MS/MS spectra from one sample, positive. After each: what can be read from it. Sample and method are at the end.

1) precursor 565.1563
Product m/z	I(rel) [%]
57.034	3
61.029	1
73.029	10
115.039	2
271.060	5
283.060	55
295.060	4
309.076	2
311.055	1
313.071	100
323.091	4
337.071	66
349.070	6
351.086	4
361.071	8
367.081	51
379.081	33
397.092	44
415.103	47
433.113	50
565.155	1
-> C26H29O14+; most likely C26H28O14 as [M+H]+. No structure assigned. (p = 0.97). Observed at 4.2 min.
Fragment ions: m/z 73.029 C3H5O2+; m/z 271.060 C15H11O5+; m/z 283.060 C16H11O5+; m/z 313.071 C17H13O6+; m/z 323.091 C19H15O5+; m/z 337.071 C19H13O6+; m/z 367.081 C20H15O7+ (loss of C6H14O7); m/z 397.092 C21H17O8+ (loss of C5H12O6); m/z 415.103 C21H19O9+ (loss of C5H10O5); m/z 433.113 C21H21O10+ (loss of C5H8O4); m/z 565.155 precursor
Possible structures for C26H28O14 [M+H]+ (probability): O=c1cc(-c2ccc(O)cc2)oc2c(C3OC(CO)C(O)C(O)C3OC3OCC(O)C(O)C3O)c(O)cc(O)c12, p=34%; Isovitexin 2''-O-arabinoside, O=c1cc(-c2ccc(O)cc2)oc2cc(O)c(C3OC(CO)C(O)C(O)C3OC3OCC(O)C(O)C3O)c(O)c12, p=13%; other, p=53%

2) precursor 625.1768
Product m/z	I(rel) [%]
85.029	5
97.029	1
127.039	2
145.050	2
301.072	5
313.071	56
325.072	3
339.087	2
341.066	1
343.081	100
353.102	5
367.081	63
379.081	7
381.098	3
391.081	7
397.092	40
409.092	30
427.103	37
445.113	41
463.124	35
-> Composition C28H33O16+; not identified further. (p = 1.00). Observed at 4.2 min.
Fragment ions: m/z 85.029 C4H5O2+; m/z 301.072 C16H13O6+; m/z 313.071 C17H13O6+; m/z 343.081 C18H15O7+; m/z 353.102 C20H17O6+; m/z 367.081 C20H15O7+; m/z 397.092 C21H17O8+; m/z 427.103 C22H19O9+ (loss of C6H14O7); m/z 445.113 C22H21O10+ (loss of C6H12O6); m/z 463.124 C22H23O11+ (loss of C6H10O5)

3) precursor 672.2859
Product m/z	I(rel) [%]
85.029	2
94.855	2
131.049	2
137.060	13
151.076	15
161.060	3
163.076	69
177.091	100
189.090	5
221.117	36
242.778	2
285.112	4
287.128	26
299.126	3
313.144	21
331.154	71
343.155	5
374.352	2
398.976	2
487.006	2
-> C31H46NO15+; most likely C31H42O15 as [M+NH4]+. No structure assigned. (p = 0.99). Observed at 4.2 min.
Fragment ions: m/z 137.060 C8H9O2+; m/z 151.076 C9H11O2+; m/z 163.076 C10H11O2+; m/z 177.091 C11H13O2+; m/z 189.090 C12H13O2+; m/z 221.117 C13H17O3+; m/z 287.128 C17H19O4+; m/z 313.144 C19H21O4+; m/z 331.154 C19H23O5+; m/z 343.155 C20H23O5+
Possible structures for C31H42O15 [M+NH4]+ (probability): COc1cc(C2Oc3c(OC)cc(CCCO)cc3C2COC2OC(COC3OCC(O)(CO)C3O)C(O)C(O)C2O)ccc1O, p=8%; COc1cc(C2Oc3c(OC)cc(CCCO)cc3C2COC2OC(COC3OCC(O)C(O)C3O)C(O)C(O)C2O)ccc1O (in silico), p=5%; other, p=87%

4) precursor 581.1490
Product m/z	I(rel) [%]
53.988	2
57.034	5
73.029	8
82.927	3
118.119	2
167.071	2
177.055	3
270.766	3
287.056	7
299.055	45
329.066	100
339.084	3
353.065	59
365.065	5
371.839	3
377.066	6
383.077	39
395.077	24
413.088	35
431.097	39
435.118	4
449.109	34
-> Composition C26H29O15+; not identified further. (p = 1.00). Observed at 4.2 min.
Fragment ions: m/z 57.034 C3H5O+; m/z 73.029 C3H5O2+; m/z 287.056 C15H11O6+; m/z 299.055 C16H11O6+; m/z 329.066 C17H13O7+; m/z 353.065 C19H13O7+; m/z 383.077 C20H15O8+ (loss of C6H14O7); m/z 413.088 C21H17O9+ (loss of C5H12O6); m/z 431.097 C21H19O10+ (loss of C5H10O5); m/z 449.109 C21H21O11+ (loss of C5H8O4)

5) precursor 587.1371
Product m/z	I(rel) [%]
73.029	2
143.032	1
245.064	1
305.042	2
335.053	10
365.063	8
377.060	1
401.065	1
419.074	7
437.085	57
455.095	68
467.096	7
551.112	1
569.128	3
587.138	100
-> C26H28O14, [M+Na]+: Isovitexin 2''-O-arabinoside or an isomer (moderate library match). O=c1cc(-c2ccc(O)cc2)oc2cc(O)c(C3OC(CO)C(O)C(O)C3OC3OCC(O)C(O)C3O)c(O)c12. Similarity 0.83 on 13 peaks. Observed at 4.2 min.
Fragment ions: m/z 73.029 C3H5O2+; m/z 143.032 C4H8NaO4+; m/z 245.064 C8H14NaO7+; m/z 305.042 C16H10NaO5+; m/z 335.053 C17H12NaO6+; m/z 365.063 C18H14NaO7+; m/z 401.065 C23H13O7+ (loss of C3H15NaO7); m/z 419.074 C21H16NaO8+ (loss of C5H12O6); m/z 455.095 C21H20NaO10+ (loss of C5H8O4); m/z 569.128 C26H26NaO13+ (loss of H2O); m/z 587.138 precursor

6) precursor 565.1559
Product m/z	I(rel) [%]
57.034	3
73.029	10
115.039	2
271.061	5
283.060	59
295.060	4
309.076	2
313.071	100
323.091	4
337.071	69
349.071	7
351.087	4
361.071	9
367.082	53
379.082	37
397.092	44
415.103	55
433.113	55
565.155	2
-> C26H29O14+; most likely C26H28O14 as [M+H]+. No structure assigned. (p = 0.97). Observed at 4.2 min.
Fragment ions: m/z 73.029 C3H5O2+; m/z 271.061 C15H11O5+; m/z 283.060 C16H11O5+; m/z 313.071 C17H13O6+; m/z 323.091 C19H15O5+; m/z 337.071 C19H13O6+; m/z 351.087 C20H15O6+; m/z 367.082 C20H15O7+ (loss of C6H14O7); m/z 397.092 C21H17O8+ (loss of C5H12O6); m/z 415.103 C21H19O9+ (loss of C5H10O5); m/z 433.113 C21H21O10+ (loss of C5H8O4); m/z 565.155 precursor
Possible structures for C26H28O14 [M+H]+ (probability): O=c1cc(-c2ccc(O)cc2)oc2c(C3OC(CO)C(O)C(O)C3OC3OCC(O)C(O)C3O)c(O)cc(O)c12, p=34%; Isovitexin 2''-O-arabinoside, O=c1cc(-c2ccc(O)cc2)oc2cc(O)c(C3OC(CO)C(O)C(O)C3OC3OCC(O)C(O)C3O)c(O)c12, p=13%; other, p=53%

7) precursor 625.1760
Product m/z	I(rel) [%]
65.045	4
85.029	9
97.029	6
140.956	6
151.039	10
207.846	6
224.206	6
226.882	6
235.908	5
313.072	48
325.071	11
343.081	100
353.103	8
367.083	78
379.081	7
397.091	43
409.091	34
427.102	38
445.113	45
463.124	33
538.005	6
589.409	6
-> Composition C28H33O16+; not identified further. (p = 1.00). Observed at 4.2 min.
Fragment ions: m/z 85.029 C4H5O2+; m/z 97.029 C5H5O2+; m/z 151.039 C8H7O3+; m/z 313.072 C17H13O6+; m/z 325.071 C18H13O6+; m/z 343.081 C18H15O7+; m/z 353.103 C20H17O6+; m/z 367.083 C20H15O7+; m/z 397.091 C21H17O8+; m/z 427.102 C22H19O9+ (loss of C6H14O7); m/z 445.113 C22H21O10+ (loss of C6H12O6); m/z 463.124 C22H23O11+ (loss of C6H10O5)

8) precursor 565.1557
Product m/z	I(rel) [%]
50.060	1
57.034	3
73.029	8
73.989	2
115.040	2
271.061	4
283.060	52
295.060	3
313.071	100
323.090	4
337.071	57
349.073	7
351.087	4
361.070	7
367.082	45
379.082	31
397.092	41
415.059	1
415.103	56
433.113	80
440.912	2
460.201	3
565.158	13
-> C26H29O14+; most likely C26H28O14 as [M+H]+. No structure assigned. (p = 0.98). Observed at 4.3 min.
Fragment ions: m/z 73.029 C3H5O2+; m/z 271.061 C15H11O5+; m/z 283.060 C16H11O5+; m/z 313.071 C17H13O6+; m/z 337.071 C19H13O6+; m/z 367.082 C20H15O7+ (loss of C6H14O7); m/z 397.092 C21H17O8+ (loss of C5H12O6); m/z 415.103 C21H19O9+ (loss of C5H10O5); m/z 433.113 C21H21O10+ (loss of C5H8O4); m/z 565.158 precursor
Possible structures for C26H28O14 [M+H]+ (probability): O=c1cc(-c2ccc(O)cc2)oc2c(C3OC(CO)C(O)C(O)C3OC3OCC(O)C(O)C3O)c(O)cc(O)c12, p=34%; Isovitexin 2''-O-arabinoside, O=c1cc(-c2ccc(O)cc2)oc2cc(O)c(C3OC(CO)C(O)C(O)C3OC3OCC(O)C(O)C3O)c(O)c12, p=13%; other, p=53%

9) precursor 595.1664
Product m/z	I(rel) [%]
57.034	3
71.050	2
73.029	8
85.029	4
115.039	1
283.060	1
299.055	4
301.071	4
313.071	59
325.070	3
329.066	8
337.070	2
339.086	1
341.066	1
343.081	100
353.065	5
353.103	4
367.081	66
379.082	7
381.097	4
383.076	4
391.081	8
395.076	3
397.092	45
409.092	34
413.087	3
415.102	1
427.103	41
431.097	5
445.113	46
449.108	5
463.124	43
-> Composition C27H31O15+; not identified further. Class: Flavonoids. (p = 1.00). Observed at 4.3 min.
Fragment ions: m/z 73.029 C3H5O2+; m/z 299.055 C16H11O6+; m/z 301.071 C16H13O6+; m/z 313.071 C17H13O6+; m/z 329.066 C17H13O7+; m/z 343.081 C18H15O7+; m/z 353.065 C19H13O7+; m/z 353.103 C20H17O6+; m/z 367.081 C20H15O7+; m/z 381.097 C21H17O7+; m/z 397.092 C21H17O8+ (loss of C6H14O7); m/z 427.103 C22H19O9+ (loss of C5H12O6); m/z 431.097 C21H19O10+ (loss of C6H12O5); m/z 445.113 C22H21O10+ (loss of C5H10O5); m/z 449.108 C21H21O11+ (loss of C6H10O4); m/z 463.124 C22H23O11+ (loss of C5H8O4)

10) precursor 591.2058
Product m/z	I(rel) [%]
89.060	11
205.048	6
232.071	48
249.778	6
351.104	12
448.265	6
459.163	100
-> C27H36NaO13+; most likely C27H36O13 as [M+Na]+. No structure assigned. (p = 0.99). Observed at 4.3 min.
Fragment ions: m/z 89.060 C4H9O2+; m/z 205.048 C9H10NaO4+; m/z 232.071 C11H13NaO4+•; m/z 351.104 C15H20NaO8+; m/z 459.163 C22H28NaO9+ (loss of C5H8O4)
Possible structures for C27H36O13 [M+Na]+ (probability): COc1cc(C=CCO)cc(OC)c1OC(CO)C(O)c1cc(OC)c(OC2OCC(O)C(O)C2O)c(OC)c1 (in silico), p=11%; other, p=89%

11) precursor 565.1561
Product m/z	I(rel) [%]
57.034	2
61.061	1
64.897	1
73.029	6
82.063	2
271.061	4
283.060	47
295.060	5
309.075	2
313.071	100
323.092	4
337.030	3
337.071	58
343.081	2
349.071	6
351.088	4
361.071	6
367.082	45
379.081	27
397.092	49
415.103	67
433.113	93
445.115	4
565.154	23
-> C26H29O14+; most likely C26H28O14 as [M+H]+. No structure assigned. (p = 0.99). Observed at 4.3 min.
Fragment ions: m/z 73.029 C3H5O2+; m/z 283.060 C16H11O5+; m/z 295.060 C17H11O5+; m/z 313.071 C17H13O6+; m/z 323.092 C19H15O5+; m/z 337.071 C19H13O6+; m/z 367.082 C20H15O7+ (loss of C6H14O7); m/z 397.092 C21H17O8+ (loss of C5H12O6); m/z 415.103 C21H19O9+ (loss of C5H10O5); m/z 433.113 C21H21O10+ (loss of C5H8O4); m/z 445.115 C22H21O10+ (loss of C4H8O4); m/z 565.154 precursor
Possible structures for C26H28O14 [M+H]+ (probability): O=c1cc(-c2ccc(O)cc2)oc2c(C3OC(CO)C(O)C(O)C3OC3OCC(O)C(O)C3O)c(O)cc(O)c12, p=34%; Isovitexin 2''-O-arabinoside, O=c1cc(-c2ccc(O)cc2)oc2cc(O)c(C3OC(CO)C(O)C(O)C3OC3OCC(O)C(O)C3O)c(O)c12, p=13%; other, p=53%

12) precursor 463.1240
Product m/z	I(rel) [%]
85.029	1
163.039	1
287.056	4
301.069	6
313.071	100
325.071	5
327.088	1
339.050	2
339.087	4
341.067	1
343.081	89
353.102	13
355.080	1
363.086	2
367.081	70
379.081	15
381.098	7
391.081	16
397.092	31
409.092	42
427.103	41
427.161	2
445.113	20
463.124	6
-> Composition C22H23O11+; not identified further. (p = 1.00). Observed at 4.3 min.
Fragment ions: m/z 287.056 C15H11O6+ (loss of C7H12O5); m/z 301.069 C16H13O6+ (loss of C6H10O5); m/z 313.071 C17H13O6+ (loss of C5H10O5); m/z 325.071 C18H13O6+ (loss of C4H10O5); m/z 339.087 C19H15O6+ (loss of C3H8O5); m/z 343.081 C18H15O7+ (loss of C4H8O4); m/z 353.102 C20H17O6+ (loss of C2H6O5); m/z 367.081 C20H15O7+ (loss of C2H8O4); m/z 379.081 C21H15O7+ (loss of CH8O4); m/z 381.098 C21H17O7+ (loss of CH6O4); m/z 391.081 C22H15O7+ (loss of H8O4); m/z 397.092 C21H17O8+ (loss of CH6O3); m/z 409.092 C22H17O8+ (loss of 3 H2O); m/z 427.103 C22H19O9+ (loss of 2 H2O); m/z 445.113 C22H21O10+ (loss of H2O); m/z 463.124 precursor

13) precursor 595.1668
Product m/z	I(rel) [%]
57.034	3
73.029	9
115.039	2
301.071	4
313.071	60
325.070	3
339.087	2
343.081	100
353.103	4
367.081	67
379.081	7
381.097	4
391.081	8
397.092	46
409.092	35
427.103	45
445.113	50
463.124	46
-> Composition C27H31O15+; not identified further. Class: Flavonoids. (p = 1.00). Observed at 4.3 min.
Fragment ions: m/z 73.029 C3H5O2+; m/z 301.071 C16H13O6+; m/z 313.071 C17H13O6+; m/z 343.081 C18H15O7+; m/z 353.103 C20H17O6+; m/z 367.081 C20H15O7+; m/z 397.092 C21H17O8+ (loss of C6H14O7); m/z 427.103 C22H19O9+ (loss of C5H12O6); m/z 445.113 C22H21O10+ (loss of C5H10O5); m/z 463.124 C22H23O11+ (loss of C5H8O4)

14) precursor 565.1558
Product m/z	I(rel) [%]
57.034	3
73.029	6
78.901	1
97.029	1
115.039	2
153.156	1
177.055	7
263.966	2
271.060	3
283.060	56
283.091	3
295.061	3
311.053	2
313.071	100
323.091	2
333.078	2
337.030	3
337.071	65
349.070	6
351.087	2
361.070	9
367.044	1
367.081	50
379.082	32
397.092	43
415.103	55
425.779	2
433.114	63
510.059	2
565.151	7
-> C26H29O14+; most likely C26H28O14 as [M+H]+. No structure assigned. (p = 0.97). Observed at 4.3 min.
Fragment ions: m/z 73.029 C3H5O2+; m/z 177.055 C10H9O3+; m/z 283.060 C16H11O5+; m/z 313.071 C17H13O6+; m/z 337.071 C19H13O6+; m/z 367.081 C20H15O7+ (loss of C6H14O7); m/z 397.092 C21H17O8+ (loss of C5H12O6); m/z 415.103 C21H19O9+ (loss of C5H10O5); m/z 433.114 C21H21O10+ (loss of C5H8O4); m/z 565.151 precursor
Possible structures for C26H28O14 [M+H]+ (probability): O=c1cc(-c2ccc(O)cc2)oc2c(C3OC(CO)C(O)C(O)C3OC3OCC(O)C(O)C3O)c(O)cc(O)c12, p=34%; Isovitexin 2''-O-arabinoside, O=c1cc(-c2ccc(O)cc2)oc2cc(O)c(C3OC(CO)C(O)C(O)C3OC3OCC(O)C(O)C3O)c(O)c12, p=13%; other, p=53%

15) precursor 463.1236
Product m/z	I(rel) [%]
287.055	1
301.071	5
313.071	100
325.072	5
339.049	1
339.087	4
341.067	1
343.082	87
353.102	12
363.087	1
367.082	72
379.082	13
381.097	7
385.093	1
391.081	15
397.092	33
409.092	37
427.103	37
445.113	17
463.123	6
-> Composition C22H23O11+; not identified further. (p = 1.00). Observed at 4.3 min.
Fragment ions: m/z 301.071 C16H13O6+ (loss of C6H10O5); m/z 313.071 C17H13O6+ (loss of C5H10O5); m/z 325.072 C18H13O6+ (loss of C4H10O5); m/z 339.087 C19H15O6+ (loss of C3H8O5); m/z 343.082 C18H15O7+ (loss of C4H8O4); m/z 353.102 C20H17O6+ (loss of C2H6O5); m/z 367.082 C20H15O7+ (loss of C2H8O4); m/z 379.082 C21H15O7+ (loss of CH8O4); m/z 381.097 C21H17O7+ (loss of CH6O4); m/z 391.081 C22H15O7+ (loss of H8O4); m/z 397.092 C21H17O8+ (loss of CH6O3); m/z 409.092 C22H17O8+ (loss of 3 H2O); m/z 427.103 C22H19O9+ (loss of 2 H2O); m/z 445.113 C22H21O10+ (loss of H2O); m/z 463.123 precursor

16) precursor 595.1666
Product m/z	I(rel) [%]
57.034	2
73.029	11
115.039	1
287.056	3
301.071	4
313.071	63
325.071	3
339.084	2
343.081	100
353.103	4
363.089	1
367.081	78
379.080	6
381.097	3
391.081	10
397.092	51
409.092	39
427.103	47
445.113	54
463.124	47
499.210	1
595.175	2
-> Composition C27H31O15+; not identified further. (p = 1.00). Observed at 4.3 min.
Fragment ions: m/z 73.029 C3H5O2+; m/z 313.071 C17H13O6+; m/z 343.081 C18H15O7+; m/z 367.081 C20H15O7+; m/z 397.092 C21H17O8+ (loss of C6H14O7); m/z 427.103 C22H19O9+ (loss of C5H12O6); m/z 445.113 C22H21O10+ (loss of C5H10O5); m/z 463.124 C22H23O11+ (loss of C5H8O4)

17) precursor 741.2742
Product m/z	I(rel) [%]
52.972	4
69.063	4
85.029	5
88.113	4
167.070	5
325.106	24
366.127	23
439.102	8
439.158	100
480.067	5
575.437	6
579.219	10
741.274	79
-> Not annotated. Observed at 4.3 min.

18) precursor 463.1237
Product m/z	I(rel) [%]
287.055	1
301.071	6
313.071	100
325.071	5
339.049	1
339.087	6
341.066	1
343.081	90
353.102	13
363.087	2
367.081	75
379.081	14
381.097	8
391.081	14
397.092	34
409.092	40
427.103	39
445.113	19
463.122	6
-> Composition C22H23O11+; not identified further. (p = 1.00). Observed at 4.3 min.
Fragment ions: m/z 301.071 C16H13O6+ (loss of C6H10O5); m/z 313.071 C17H13O6+ (loss of C5H10O5); m/z 325.071 C18H13O6+ (loss of C4H10O5); m/z 339.087 C19H15O6+ (loss of C3H8O5); m/z 343.081 C18H15O7+ (loss of C4H8O4); m/z 353.102 C20H17O6+ (loss of C2H6O5); m/z 367.081 C20H15O7+ (loss of C2H8O4); m/z 379.081 C21H15O7+ (loss of CH8O4); m/z 381.097 C21H17O7+ (loss of CH6O4); m/z 391.081 C22H15O7+ (loss of H8O4); m/z 397.092 C21H17O8+ (loss of CH6O3); m/z 409.092 C22H17O8+ (loss of 3 H2O); m/z 427.103 C22H19O9+ (loss of 2 H2O); m/z 445.113 C22H21O10+ (loss of H2O); m/z 463.122 precursor

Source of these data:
Species: Phlox paniculata
Instrument: Orbitrap Fusion
Sample: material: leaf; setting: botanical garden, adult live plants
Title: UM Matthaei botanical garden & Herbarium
